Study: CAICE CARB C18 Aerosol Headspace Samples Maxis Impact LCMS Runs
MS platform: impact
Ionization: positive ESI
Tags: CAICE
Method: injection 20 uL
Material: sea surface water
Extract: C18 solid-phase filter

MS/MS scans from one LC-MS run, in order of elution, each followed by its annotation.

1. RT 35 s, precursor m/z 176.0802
104.0490 | 145 [C7H6N+ (loss of C2H4N2O)]
131.0604 | 1000 [C8H7N2+ (loss of CH3NO)]
132.0628 | 134
-> Ion C9H10N3O+, likely [M+H]+ of C9H9N3O; structure open.
Chance of each structure for C9H9N3O [M+H]+: N-(1H-benzimidazol-2-ylmethyl)formamide, O=CNCc1nc2ccccc2[nH]1, p=0.45; N-(2H-quinazolin-3-yl)formamide, O=CNN1C=c2ccccc2=NC1, p=0.04; not listed, p=0.51

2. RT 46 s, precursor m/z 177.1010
118.0526 | 42
119.0587 | 88 [C7H7N2+ (loss of C3H6O)]
131.0600 | 377 [C8H7N2+ (loss of C2H6O)]
132.0675 | 207
145.0771 | 48 [C9H9N2+ (loss of CH4O)]
159.0922 | 1000 [C10H11N2+ (loss of H2O)]
160.0956 | 114
177.1034 | 144 [precursor]
-> Ion C10H13N2O+, likely [M+H]+ of C10H12N2O; structure open.
Chance of each structure for C10H12N2O [M+H]+: 3-(1H-benzimidazol-2-yl)propan-1-ol, OCCCc1nc2ccccc2[nH]1, p=0.45; not listed, p=0.55

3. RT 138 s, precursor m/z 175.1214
51.9136 | 84
92.0491 | 135 [C6H6N+ (loss of C5H9N)]
98.9756 | 126
116.9863 | 84
119.0589 | 199 [C7H7N2+ (loss of C4H8)]
121.9526 | 131
122.9009 | 84
131.0632 | 100
132.0693 | 124
142.0691 | 115
145.0764 | 346 [C9H9N2+ (loss of C2H6)]
146.0718 | 82
147.0781 | 115
159.0934 | 895 [C10H11N2+ (loss of CH4)]
160.0988 | 799
161.1055 | 129 [C10H13N2+ (loss of CH2)]
161.1253 | 91
175.1246 | 1000 [precursor]
-> Ion C11H15N2+, likely [M+H]+ of C11H14N2; structure open.
Chance of each structure for C11H14N2 [M+H]+: 2-tert-butyl-1H-benzimidazole, CC(C)(C)c1nc2ccccc2[nH]1, p=0.37; 2-tert-butyl-1H-pyrrolo[2,3-b]pyridine, CC(C)(C)c1cc2cccnc2[nH]1, p=0.04; not listed, p=0.59

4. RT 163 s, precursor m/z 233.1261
104.0533 | 88
131.0611 | 268 [C8H7N2+]
132.0681 | 814
133.0731 | 172
135.0591 | 91
145.0761 | 202 [C9H9N2+ (loss of C4H8O2)]
146.0824 | 83
149.8573 | 80
159.0913 | 119 [C10H11N2+ (loss of C3H6O2)]
170.0837 | 85
173.0792 | 87
173.1108 | 133
185.1088 | 119 [C12H13N2+ (loss of CH4O2)]
187.1246 | 1000 [C12H15N2+ (loss of CH2O2)]
188.1261 | 108
215.1200 | 560 [C13H15N2O+ (loss of H2O)]
216.1288 | 136
233.1272 | 360 [precursor]
-> Ion C13H17N2O2+, likely [M+H]+ of C13H16N2O2; structure open. Class: Benzimidazoles.
Chance of each structure for C13H16N2O2 [M+H]+: Pirmagrel, O=C(O)CCCCCc1cccc2cncn12, p=0.29; 4-(1H-benzimidazol-2-yl)-3,3-dimethylbutanoic acid, CC(C)(CC(=O)O)Cc1nc2ccccc2[nH]1, p=0.06; 6-(1H-benzimidazol-2-yl)hexanoic acid, O=C(O)CCCCCc1nc2ccccc2[nH]1, p=0.06; not listed, p=0.59

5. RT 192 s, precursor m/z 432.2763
79.9727 | 60
81.9589 | 64
89.0604 | 244 [C4H9O2+]
133.0864 | 1000 [C6H13O3+]
134.0860 | 180
176.9937 | 66
177.1145 | 531
178.1165 | 92
221.1318 | 63 [C17H17+]
265.1678 | 78
266.1817 | 82
292.9943 | 60
306.2070 | 64
327.2051 | 79
343.1844 | 69
371.2267 | 126 [C16H35O9+ (loss of C2H7NO)]
415.2518 | 292 [C18H39O10+ (loss of NH3)]
416.2576 | 114
-> Composition C18H42NO10+; not identified further.

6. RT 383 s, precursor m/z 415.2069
91.0499 | 94
95.9124 | 117
103.0537 | 119
104.9938 | 195 [C4H2NaO2+]
107.0819 | 209
115.0543 | 96 [C9H7+]
117.0689 | 111
119.0533 | 105
119.0860 | 1000 [C9H11+]
120.0875 | 90
133.0690 | 164
134.0672 | 96
135.0842 | 271
180.9844 | 104
200.2344 | 100
248.9551 | 92
344.2723 | 102
353.1992 | 92 [C19H29O6+ (loss of C3H3Na)]
-> Composition C22H32NaO6+; not identified further.
